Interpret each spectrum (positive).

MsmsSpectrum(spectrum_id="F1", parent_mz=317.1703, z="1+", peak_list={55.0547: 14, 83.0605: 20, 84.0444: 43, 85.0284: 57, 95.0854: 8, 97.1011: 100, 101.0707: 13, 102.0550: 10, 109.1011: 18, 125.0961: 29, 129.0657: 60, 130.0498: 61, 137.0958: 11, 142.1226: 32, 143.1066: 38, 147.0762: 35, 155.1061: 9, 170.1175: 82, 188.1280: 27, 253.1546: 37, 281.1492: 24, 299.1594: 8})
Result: Likely formula C14H24N2O6 ([M+H]+, ion C14H25N2O6+). Estimated probability 1.00. tR 2.4 min.
Annotated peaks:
- m/z 299.1594 C14H23N2O5+
- m/z 281.1492 C14H21N2O4+
- m/z 253.1546 C13H21N2O3+
- m/z 188.1280 C9H18NO3+
- m/z 170.1175 C9H16NO2+
- m/z 155.1061 C9H15O2+
- m/z 147.0762 C5H11N2O3+
- m/z 143.1066 C8H15O2+
- m/z 142.1226 C8H16NO+
- m/z 137.0958 C9H13O+
- m/z 130.0498 C5H8NO3+
- m/z 129.0657 C5H9N2O2+
- m/z 125.0961 C8H13O+
- m/z 109.1011 C8H13+
- m/z 102.0550 C4H8NO2+
- m/z 101.0707 C4H9N2O+
- m/z 97.1011 C7H13+
- m/z 95.0854 C7H11+
- m/z 85.0284 C4H5O2+
- m/z 84.0444 C4H6NO+
- m/z 83.0605 C4H7N2+
- m/z 55.0547 C4H7+

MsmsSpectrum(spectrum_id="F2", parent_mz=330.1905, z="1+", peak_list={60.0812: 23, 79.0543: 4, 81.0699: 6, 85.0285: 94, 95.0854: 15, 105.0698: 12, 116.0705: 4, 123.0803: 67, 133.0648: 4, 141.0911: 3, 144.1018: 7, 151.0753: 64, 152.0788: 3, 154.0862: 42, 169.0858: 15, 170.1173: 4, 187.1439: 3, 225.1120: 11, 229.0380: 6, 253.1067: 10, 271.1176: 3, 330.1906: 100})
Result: CAR 9:2;O2, C16H27NO6, [M+H]+; acylcarnitine by its class-specific fragments. tR 2.4 min.
Annotated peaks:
- m/z 330.1906 C16H28NO6+ precursor
- m/z 253.1067 C13H17O5+
- m/z 225.1120 C12H17O4+
- m/z 169.0858 C9H13O3+
- m/z 154.0862 C8H12NO2+
- m/z 151.0753 C9H11O2+
- m/z 144.1018 C7H14NO2+
- m/z 133.0648 C9H9O+
- m/z 123.0803 C8H11O+
- m/z 105.0698 C8H9+
- m/z 95.0854 C7H11+
- m/z 85.0285 C4H5O2+
- m/z 81.0699 C6H9+
- m/z 79.0543 C6H7+
- m/z 60.0812 C3H10N+

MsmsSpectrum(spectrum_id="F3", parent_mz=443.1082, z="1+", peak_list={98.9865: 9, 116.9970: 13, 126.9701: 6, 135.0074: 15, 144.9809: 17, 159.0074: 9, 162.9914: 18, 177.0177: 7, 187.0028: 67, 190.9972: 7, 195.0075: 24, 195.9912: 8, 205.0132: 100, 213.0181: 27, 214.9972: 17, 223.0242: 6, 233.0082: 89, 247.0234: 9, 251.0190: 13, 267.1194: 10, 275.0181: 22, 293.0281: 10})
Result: No annotation. tR 2.4 min.

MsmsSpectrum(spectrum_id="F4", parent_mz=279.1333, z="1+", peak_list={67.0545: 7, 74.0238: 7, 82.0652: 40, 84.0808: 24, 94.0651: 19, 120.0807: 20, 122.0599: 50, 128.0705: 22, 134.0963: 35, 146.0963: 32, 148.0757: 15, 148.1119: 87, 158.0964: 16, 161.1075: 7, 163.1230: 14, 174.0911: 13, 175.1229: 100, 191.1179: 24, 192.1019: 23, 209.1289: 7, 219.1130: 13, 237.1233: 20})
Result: Ion formula probably C14H19N2O4+. Estimated probability 0.52. tR 2.4 min.
Annotated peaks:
- m/z 237.1233 C12H17N2O3+
- m/z 219.1130 C12H15N2O2+
- m/z 209.1289 C11H17N2O2+
- m/z 192.1019 C11H14NO2+
- m/z 191.1179 C11H15N2O+
- m/z 175.1229 C11H15N2+
- m/z 174.0911 C11H12NO+
- m/z 163.1230 C10H15N2+
- m/z 161.1075 C10H13N2+
- m/z 158.0964 C11H12N+
- m/z 148.1119 C10H14N+
- m/z 148.0757 C9H10NO+
- m/z 146.0963 C10H12N+
- m/z 134.0963 C9H12N+
- m/z 128.0705 C6H10NO2+
- m/z 122.0599 C7H8NO+
- m/z 120.0807 C8H10N+
- m/z 94.0651 C6H8N+
- m/z 84.0808 C5H10N+
- m/z 82.0652 C5H8N+
- m/z 74.0238 C2H4NO2+
- m/z 67.0545 C5H7+

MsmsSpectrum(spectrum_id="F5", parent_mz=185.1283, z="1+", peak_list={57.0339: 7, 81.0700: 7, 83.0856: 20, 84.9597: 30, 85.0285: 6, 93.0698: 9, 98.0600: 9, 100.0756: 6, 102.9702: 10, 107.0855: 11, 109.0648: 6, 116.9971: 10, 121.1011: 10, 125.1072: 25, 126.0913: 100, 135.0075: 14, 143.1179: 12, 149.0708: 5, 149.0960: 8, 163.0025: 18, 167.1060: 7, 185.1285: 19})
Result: Ion formula C9H17N2O2+; adduct and structure open. Estimated probability 0.97. tR 2.4 min.
Annotated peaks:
- m/z 185.1285 C9H17N2O2+ precursor
- m/z 143.1179 C7H15N2O+
- m/z 126.0913 C7H12NO+
- m/z 125.1072 C7H13N2+
- m/z 109.0648 C7H9O+
- m/z 107.0855 C8H11+
- m/z 100.0756 C5H10NO+
- m/z 98.0600 C5H8NO+
- m/z 93.0698 C7H9+
- m/z 85.0285 C4H5O2+
- m/z 83.0856 C6H11+
- m/z 81.0700 C6H9+
- m/z 57.0339 C3H5O+

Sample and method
Sample origin: Homo sapiens
MS platform: Q Exactive
Method: C18 RP-UHPLC, positive mode, Q Exactive
Material: urine
Project: IIN - Seed Urine Data
Keywords: Urine, Diabetes, Human
Repository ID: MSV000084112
